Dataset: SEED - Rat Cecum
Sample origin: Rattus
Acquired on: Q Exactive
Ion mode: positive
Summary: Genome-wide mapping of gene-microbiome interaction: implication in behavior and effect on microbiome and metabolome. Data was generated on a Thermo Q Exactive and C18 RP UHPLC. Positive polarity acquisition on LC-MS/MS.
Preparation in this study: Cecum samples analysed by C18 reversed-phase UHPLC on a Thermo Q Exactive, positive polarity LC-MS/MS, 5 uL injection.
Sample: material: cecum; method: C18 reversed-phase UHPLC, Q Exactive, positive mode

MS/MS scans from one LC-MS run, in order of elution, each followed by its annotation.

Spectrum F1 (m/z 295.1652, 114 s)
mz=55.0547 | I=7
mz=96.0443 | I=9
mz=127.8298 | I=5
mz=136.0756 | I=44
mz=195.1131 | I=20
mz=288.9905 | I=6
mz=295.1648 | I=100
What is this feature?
The ion is C15H23N2O4+. Confidence 0.99.
Peak formulas, by exact mass: 55.0547 C4H7+ | 96.0443 C5H6NO+ (loss of C10H17NO3) | 136.0756 C8H10NO+ (loss of C7H13NO3) | 195.1131 C10H15N2O2+ (loss of C5H8O2) | 295.1648 precursor

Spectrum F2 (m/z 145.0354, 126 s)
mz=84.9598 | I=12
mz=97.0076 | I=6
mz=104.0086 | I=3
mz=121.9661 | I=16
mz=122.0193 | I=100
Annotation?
No annotation.

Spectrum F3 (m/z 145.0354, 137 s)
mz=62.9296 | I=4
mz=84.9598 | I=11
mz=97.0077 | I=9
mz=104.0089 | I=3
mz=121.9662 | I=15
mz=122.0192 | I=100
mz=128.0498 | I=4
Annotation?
Unassigned.

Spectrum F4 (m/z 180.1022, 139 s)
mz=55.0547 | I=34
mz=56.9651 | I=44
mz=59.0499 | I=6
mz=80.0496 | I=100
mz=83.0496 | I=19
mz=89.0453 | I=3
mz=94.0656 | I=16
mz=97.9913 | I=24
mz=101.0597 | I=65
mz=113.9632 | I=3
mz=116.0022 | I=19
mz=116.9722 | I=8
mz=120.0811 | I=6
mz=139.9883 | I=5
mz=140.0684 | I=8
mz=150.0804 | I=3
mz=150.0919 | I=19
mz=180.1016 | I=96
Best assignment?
The ion is C10H14NO2+. Confidence 1.00.
Structure candidates for C10H14NO2 [M]+, most likely first: carboxybutylpyridinium, O=C(O)CCCC[n+]1ccccc1, p=0.29 | other, p=0.71
Peak formulas, by exact mass: 55.0547 C4H7+ (loss of C6H7NO2) | 59.0499 C3H7O+ (loss of C7H7NO) | 80.0496 C5H6N+ (loss of C5H8O2) | 83.0496 C5H7O+ (loss of C5H7NO) | 94.0656 C6H8N+ (loss of C4H6O2) | 101.0597 C5H9O2+ (loss of C5H5N) | 120.0811 C8H10N+ (loss of C2H4O2) | 150.0919 C9H12NO+ (loss of CH2O) | 180.1016 precursor

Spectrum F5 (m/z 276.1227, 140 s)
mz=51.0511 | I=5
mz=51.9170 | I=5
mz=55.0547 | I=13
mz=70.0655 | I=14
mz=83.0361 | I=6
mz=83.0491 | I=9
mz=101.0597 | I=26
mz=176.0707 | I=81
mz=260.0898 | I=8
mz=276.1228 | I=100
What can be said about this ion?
The ion is C15H18NO4+. Confidence 0.99.
Peak formulas, by exact mass: 55.0547 C4H7+ | 70.0655 C4H8N+ | 83.0491 C5H7O+ (loss of C10H11NO3) | 101.0597 C5H9O2+ (loss of C10H9NO2) | 176.0707 C10H10NO2+ (loss of C5H8O2) | 276.1228 precursor

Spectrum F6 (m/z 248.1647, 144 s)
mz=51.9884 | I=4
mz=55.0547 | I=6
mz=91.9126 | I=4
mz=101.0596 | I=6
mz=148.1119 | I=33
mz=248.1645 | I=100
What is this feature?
The ion is C15H22NO2+. Confidence 0.97.
Peak formulas, by exact mass: 55.0547 C4H7+ (loss of C11H15NO2) | 101.0596 C5H9O2+ (loss of C10H13N) | 148.1119 C10H14N+ (loss of C5H8O2) | 248.1645 precursor

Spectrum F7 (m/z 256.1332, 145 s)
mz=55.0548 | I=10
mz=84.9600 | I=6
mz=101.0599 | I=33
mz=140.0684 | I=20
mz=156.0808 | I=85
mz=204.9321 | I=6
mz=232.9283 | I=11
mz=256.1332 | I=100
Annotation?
Ion C16H18NO2+, likely [M]+ of C16H18NO2; structure open. Class: Pyridines and derivatives. Confidence 0.95.
Structure candidates for C16H18NO2 [M]+, most likely first: O=C(O)CCCC[n+]1ccc(-c2ccccc2)cc1 (in silico), p=0.18 | O=C(O)CCCC[n+]1cccc(-c2ccccc2)c1 (in silico), p=0.03 | other, p=0.79
Peak formulas, by exact mass: 55.0548 C4H7+ | 101.0599 C5H9O2+ (loss of C11H9N) | 156.0808 C11H10N+ (loss of C5H8O2) | 256.1332 precursor

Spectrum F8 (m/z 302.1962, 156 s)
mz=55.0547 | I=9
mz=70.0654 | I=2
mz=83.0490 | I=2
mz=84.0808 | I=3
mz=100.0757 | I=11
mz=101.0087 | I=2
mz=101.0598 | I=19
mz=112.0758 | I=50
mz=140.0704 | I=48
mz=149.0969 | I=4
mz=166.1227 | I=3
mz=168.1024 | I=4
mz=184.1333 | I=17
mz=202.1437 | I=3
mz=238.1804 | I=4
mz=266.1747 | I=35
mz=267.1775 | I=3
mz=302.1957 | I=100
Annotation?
Ion C15H28NO5+, likely [M+H]+ of C15H27NO5; structure open. Class: Fatty Acyls. Confidence 0.93.
Peak formulas, by exact mass: 55.0547 C4H7+ | 70.0654 C4H8N+ | 83.0490 C5H7O+ | 84.0808 C5H10N+ | 100.0757 C5H10NO+ | 101.0598 C5H9O2+ | 112.0758 C6H10NO+ (loss of C9H18O4) | 140.0704 C7H10NO2+ (loss of C8H18O3) | 149.0969 C10H13O+ (loss of C5H15NO4) | 166.1227 C10H16NO+ (loss of C5H12O4) | 168.1024 C9H14NO2+ (loss of C6H14O3) | 184.1333 C10H18NO2+ (loss of C5H10O3) | 202.1437 C10H20NO3+ (loss of C5H8O2) | 238.1804 C14H24NO2+ (loss of CH2O2 + H2O) | 266.1747 C15H24NO3+ (loss of 2 H2O) | 302.1957 precursor

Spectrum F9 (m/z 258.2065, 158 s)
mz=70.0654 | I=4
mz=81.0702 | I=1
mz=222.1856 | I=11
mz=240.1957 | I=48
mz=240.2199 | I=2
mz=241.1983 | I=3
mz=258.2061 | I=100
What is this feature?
Ion C14H28NO3+, likely [M+H]+ of C14H27NO3; structure open. Confidence 0.95.
Structure candidates for C14H27NO3 [M+H]+, most likely first: CC1NC(CCCCCCCC(=O)O)CCC1O, p=0.21 | other, p=0.79
Peak formulas, by exact mass: 70.0654 C4H8N+ (loss of C10H20O3) | 222.1856 C14H24NO+ (loss of 2 H2O) | 240.1957 C14H26NO2+ (loss of H2O) | 258.2061 precursor

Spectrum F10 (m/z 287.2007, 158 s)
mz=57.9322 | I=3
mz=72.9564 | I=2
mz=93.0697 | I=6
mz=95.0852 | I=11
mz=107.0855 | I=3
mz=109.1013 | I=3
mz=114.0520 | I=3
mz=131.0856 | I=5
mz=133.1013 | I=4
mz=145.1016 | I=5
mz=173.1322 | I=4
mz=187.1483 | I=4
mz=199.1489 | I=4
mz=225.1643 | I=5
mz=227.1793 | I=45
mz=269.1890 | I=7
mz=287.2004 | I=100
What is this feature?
The ion is C19H27O2+. Confidence 0.99.
Peak formulas, by exact mass: 93.0697 C7H9+ (loss of C12H18O2) | 95.0852 C7H11+ (loss of C12H16O2) | 107.0855 C8H11+ (loss of C11H16O2) | 109.1013 C8H13+ (loss of C11H14O2) | 131.0856 C10H11+ (loss of C9H16O2) | 133.1013 C10H13+ (loss of C9H14O2) | 145.1016 C11H13+ (loss of C8H14O2) | 173.1322 C13H17+ (loss of C6H10O2) | 187.1483 C14H19+ (loss of C5H8O2) | 199.1489 C15H19+ (loss of C4H8O2) | 225.1643 C17H21+ (loss of C2H6O2) | 227.1793 C17H23+ (loss of C2H4O2) | 269.1890 C19H25O+ (loss of H2O) | 287.2004 precursor

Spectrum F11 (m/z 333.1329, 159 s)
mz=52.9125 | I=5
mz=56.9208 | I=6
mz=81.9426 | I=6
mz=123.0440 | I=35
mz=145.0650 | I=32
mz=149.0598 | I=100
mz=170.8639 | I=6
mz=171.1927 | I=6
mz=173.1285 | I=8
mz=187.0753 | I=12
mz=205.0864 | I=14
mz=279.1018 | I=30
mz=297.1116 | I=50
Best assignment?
The ion is C18H21O6+. Confidence 1.00.
Peak formulas, by exact mass: 123.0440 C7H7O2+ | 145.0650 C10H9O+ (loss of C8H12O5) | 149.0598 C9H9O2+ (loss of C9H12O4) | 187.0753 C12H11O2+ (loss of C6H10O4) | 205.0864 C12H13O3+ (loss of C6H8O3) | 279.1018 C18H15O3+ (loss of 3 H2O) | 297.1116 C18H17O4+ (loss of 2 H2O)

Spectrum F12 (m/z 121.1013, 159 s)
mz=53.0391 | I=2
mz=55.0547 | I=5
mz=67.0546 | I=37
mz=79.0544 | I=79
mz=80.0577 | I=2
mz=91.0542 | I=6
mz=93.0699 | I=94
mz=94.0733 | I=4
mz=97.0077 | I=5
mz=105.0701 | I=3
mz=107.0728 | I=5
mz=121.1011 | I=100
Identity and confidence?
The ion is C9H13+. Confidence 1.00.
Peak formulas, by exact mass: 55.0547 C4H7+ (loss of C5H6) | 67.0546 C5H7+ (loss of C4H6) | 79.0544 C6H7+ (loss of C3H6) | 91.0542 C7H7+ (loss of C2H6) | 93.0699 C7H9+ (loss of C2H4) | 121.1011 precursor

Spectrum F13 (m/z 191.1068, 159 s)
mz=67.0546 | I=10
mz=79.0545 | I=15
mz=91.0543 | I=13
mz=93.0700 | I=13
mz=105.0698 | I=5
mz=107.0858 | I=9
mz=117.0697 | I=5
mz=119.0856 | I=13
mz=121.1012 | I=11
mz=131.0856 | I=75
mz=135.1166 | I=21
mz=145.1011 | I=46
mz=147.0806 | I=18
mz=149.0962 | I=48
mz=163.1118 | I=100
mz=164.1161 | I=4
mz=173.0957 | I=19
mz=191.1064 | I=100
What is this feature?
The ion is C12H15O2+. Confidence 1.00.
Peak formulas, by exact mass: 67.0546 C5H7+ (loss of C7H8O2) | 79.0545 C6H7+ (loss of C6H8O2) | 91.0543 C7H7+ (loss of C5H8O2) | 93.0700 C7H9+ (loss of C5H6O2) | 105.0698 C8H9+ (loss of C4H6O2) | 107.0858 C8H11+ (loss of C4H4O2) | 117.0697 C9H9+ (loss of C3H6O2) | 119.0856 C9H11+ (loss of C3H4O2) | 121.1012 C9H13+ (loss of C3H2O2) | 131.0856 C10H11+ (loss of C2H4O2) | 135.1166 C10H15+ (loss of C2O2) | 145.1011 C11H13+ (loss of CH2O2) | 147.0806 C10H11O+ (loss of C2H4O) | 149.0962 C10H13O+ (loss of C2H2O) | 163.1118 C11H15O+ (loss of CO) | 173.0957 C12H13O+ (loss of H2O) | 191.1064 precursor

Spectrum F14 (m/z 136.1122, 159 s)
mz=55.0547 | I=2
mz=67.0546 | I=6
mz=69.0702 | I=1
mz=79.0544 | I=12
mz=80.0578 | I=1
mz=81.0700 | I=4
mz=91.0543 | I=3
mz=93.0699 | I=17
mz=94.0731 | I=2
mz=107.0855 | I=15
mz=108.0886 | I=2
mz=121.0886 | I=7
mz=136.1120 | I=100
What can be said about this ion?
The ion is C9H14N+. Confidence 1.00.
Peak formulas, by exact mass: 55.0547 C4H7+ (loss of C5H7N) | 67.0546 C5H7+ (loss of C4H7N) | 69.0702 C5H9+ (loss of C4H5N) | 79.0544 C6H7+ (loss of C3H7N) | 81.0700 C6H9+ (loss of C3H5N) | 91.0543 C7H7+ (loss of C2H7N) | 93.0699 C7H9+ (loss of C2H5N) | 107.0855 C8H11+ (loss of CH3N) | 121.0886 C8H11N+• | 136.1120 precursor

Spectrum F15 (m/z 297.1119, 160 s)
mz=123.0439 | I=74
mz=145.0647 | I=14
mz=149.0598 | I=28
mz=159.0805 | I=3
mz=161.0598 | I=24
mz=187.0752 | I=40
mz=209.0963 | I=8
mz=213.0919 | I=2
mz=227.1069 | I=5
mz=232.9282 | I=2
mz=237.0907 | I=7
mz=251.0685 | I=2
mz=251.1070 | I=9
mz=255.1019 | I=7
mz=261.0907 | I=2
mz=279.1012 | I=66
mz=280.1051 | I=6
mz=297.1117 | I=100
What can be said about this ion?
The ion is C18H17O4+. Confidence 1.00.
Peak formulas, by exact mass: 123.0439 C7H7O2+ (loss of C11H10O2) | 145.0647 C10H9O+ (loss of C8H8O3) | 149.0598 C9H9O2+ (loss of C9H8O2) | 161.0598 C10H9O2+ (loss of C8H8O2) | 187.0752 C12H11O2+ (loss of C6H6O2) | 209.0963 C15H13O+ (loss of C3H4O3) | 227.1069 C15H15O2+ (loss of C3H2O2) | 237.0907 C16H13O2+ (loss of C2H4O2) | 251.1070 C17H15O2+ (loss of CH2O2) | 255.1019 C16H15O3+ (loss of C2H2O) | 279.1012 C18H15O3+ (loss of H2O) | 297.1117 precursor

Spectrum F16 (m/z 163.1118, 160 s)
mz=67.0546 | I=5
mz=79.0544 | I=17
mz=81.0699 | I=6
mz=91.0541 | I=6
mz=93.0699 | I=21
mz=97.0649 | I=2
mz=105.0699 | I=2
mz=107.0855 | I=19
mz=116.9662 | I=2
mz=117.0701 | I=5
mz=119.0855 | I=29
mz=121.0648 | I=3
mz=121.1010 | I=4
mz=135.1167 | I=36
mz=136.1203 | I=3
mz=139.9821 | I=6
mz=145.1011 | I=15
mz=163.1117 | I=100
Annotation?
The ion is C11H15O+. Confidence 1.00.
Peak formulas, by exact mass: 67.0546 C5H7+ (loss of C6H8O) | 79.0544 C6H7+ (loss of C5H8O) | 81.0699 C6H9+ (loss of C5H6O) | 91.0541 C7H7+ (loss of C4H8O) | 93.0699 C7H9+ (loss of C4H6O) | 97.0649 C6H9O+ (loss of C5H6) | 105.0699 C8H9+ (loss of C3H6O) | 107.0855 C8H11+ (loss of C3H4O) | 117.0701 C9H9+ (loss of C2H6O) | 119.0855 C9H11+ (loss of C2H4O) | 121.0648 C8H9O+ (loss of C3H6) | 121.1010 C9H13+ (loss of C2H2O) | 135.1167 C10H15+ (loss of CO) | 145.1011 C11H13+ (loss of H2O) | 163.1117 precursor

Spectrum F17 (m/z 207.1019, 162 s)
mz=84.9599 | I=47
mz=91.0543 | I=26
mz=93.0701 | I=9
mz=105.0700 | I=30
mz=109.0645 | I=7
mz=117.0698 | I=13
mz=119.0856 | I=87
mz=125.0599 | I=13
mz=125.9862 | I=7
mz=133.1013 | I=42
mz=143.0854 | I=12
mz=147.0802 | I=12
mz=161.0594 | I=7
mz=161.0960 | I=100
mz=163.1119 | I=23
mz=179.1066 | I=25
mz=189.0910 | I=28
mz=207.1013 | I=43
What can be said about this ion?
The ion is C12H15O3+. Confidence 1.00.
Structure candidates for C12H14O3 [M+H]+, most likely first: 4-methyl-2-oxatricyclo[6.3.1.04,12]dodec-7-ene-3,9-dione, CC12CCC=C3C(=O)CCC(OC1=O)C32, p=0.08 | 3a,4,5,6,9,10-hexahydro-1H-benzo[d][1]benzofuran-2,8-dione, O=C1C=C2CCCC3OC(=O)CC23CC1, p=0.08 | CC12CCC(=O)C1C1(C=CC(=O)O1)CC2, p=0.06 | other, p=0.78
Peak formulas, by exact mass: 91.0543 C7H7+ (loss of C5H8O3) | 93.0701 C7H9+ (loss of C5H6O3) | 105.0700 C8H9+ (loss of C4H6O3) | 109.0645 C7H9O+ (loss of C5H6O2) | 117.0698 C9H9+ (loss of C3H6O3) | 119.0856 C9H11+ (loss of C3H4O3) | 125.0599 C7H9O2+ (loss of C5H6O) | 133.1013 C10H13+ (loss of C2H2O3) | 143.0854 C11H11+ (loss of CH2O2 + H2O) | 147.0802 C10H11O+ (loss of C2H4O2) | 161.0594 C10H9O2+ (loss of C2H6O) | 161.0960 C11H13O+ (loss of CH2O2) | 163.1119 C11H15O+ (loss of CO2) | 179.1066 C11H15O2+ (loss of CO) | 189.0910 C12H13O2+ (loss of H2O) | 207.1013 precursor

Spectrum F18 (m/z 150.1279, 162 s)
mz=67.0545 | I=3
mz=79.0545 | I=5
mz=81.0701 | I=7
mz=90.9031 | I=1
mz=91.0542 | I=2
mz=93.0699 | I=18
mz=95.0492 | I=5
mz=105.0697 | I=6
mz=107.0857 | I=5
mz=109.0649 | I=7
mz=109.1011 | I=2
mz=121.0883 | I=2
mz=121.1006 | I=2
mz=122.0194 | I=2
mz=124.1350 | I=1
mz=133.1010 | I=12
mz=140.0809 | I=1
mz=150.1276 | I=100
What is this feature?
The ion is C10H16N+. Confidence 0.99.
Peak formulas, by exact mass: 67.0545 C5H7+ (loss of C5H9N) | 79.0545 C6H7+ (loss of C4H9N) | 81.0701 C6H9+ (loss of C4H7N) | 91.0542 C7H7+ (loss of C3H9N) | 93.0699 C7H9+ (loss of C3H7N) | 105.0697 C8H9+ (loss of C2H7N) | 107.0857 C8H11+ (loss of C2H5N) | 109.1011 C8H13+ (loss of C2H3N) | 121.0883 C8H11N+• | 121.1006 C9H13+ (loss of CH3N) | 133.1010 C10H13+ (loss of NH3) | 150.1276 precursor

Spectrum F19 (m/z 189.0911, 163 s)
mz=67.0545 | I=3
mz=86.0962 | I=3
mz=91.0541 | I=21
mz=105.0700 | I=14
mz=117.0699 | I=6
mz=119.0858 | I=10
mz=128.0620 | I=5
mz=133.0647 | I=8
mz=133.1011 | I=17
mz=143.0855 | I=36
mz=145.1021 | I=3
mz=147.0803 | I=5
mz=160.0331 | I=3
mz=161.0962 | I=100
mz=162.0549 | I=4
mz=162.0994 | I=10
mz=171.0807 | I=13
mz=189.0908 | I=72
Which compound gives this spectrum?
The ion is C12H13O2+. Confidence 1.00.
Structure candidates for C12H14O3 [M+H-H2O]+, most likely first: 7-(5-oxocyclopenten-1-yl)hept-5-ynoic acid, O=C(O)CCCC#CCC1=CCCC1=O, p=0.07 | 9-butylidene-8,10-dioxatricyclo[4.3.1.01,6]dec-4-en-7-one, CCCC=C1OC(=O)C23C=CCCC12O3, p=0.03 | other, p=0.90
Peak formulas, by exact mass: 91.0541 C7H7+ (loss of C5H6O2) | 105.0700 C8H9+ (loss of C4H4O2) | 117.0699 C9H9+ (loss of C3H4O2) | 119.0858 C9H11+ (loss of C3H2O2) | 133.0647 C9H9O+ (loss of C3H4O) | 133.1011 C10H13+ (loss of C2O2) | 143.0855 C11H11+ (loss of CH2O2) | 147.0803 C10H11O+ (loss of C2H2O) | 161.0962 C11H13O+ (loss of CO) | 171.0807 C12H11O+ (loss of H2O) | 189.0908 precursor

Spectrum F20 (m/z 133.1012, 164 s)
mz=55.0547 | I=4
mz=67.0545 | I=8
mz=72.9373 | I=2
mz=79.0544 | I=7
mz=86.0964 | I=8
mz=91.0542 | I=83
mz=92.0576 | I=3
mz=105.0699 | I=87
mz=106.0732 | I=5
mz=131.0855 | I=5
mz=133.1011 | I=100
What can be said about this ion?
The ion is C10H13+. Confidence 1.00.
Peak formulas, by exact mass: 55.0547 C4H7+ (loss of C6H6) | 67.0545 C5H7+ (loss of C5H6) | 79.0544 C6H7+ (loss of C4H6) | 91.0542 C7H7+ (loss of C3H6) | 105.0699 C8H9+ (loss of C2H4) | 133.1011 precursor
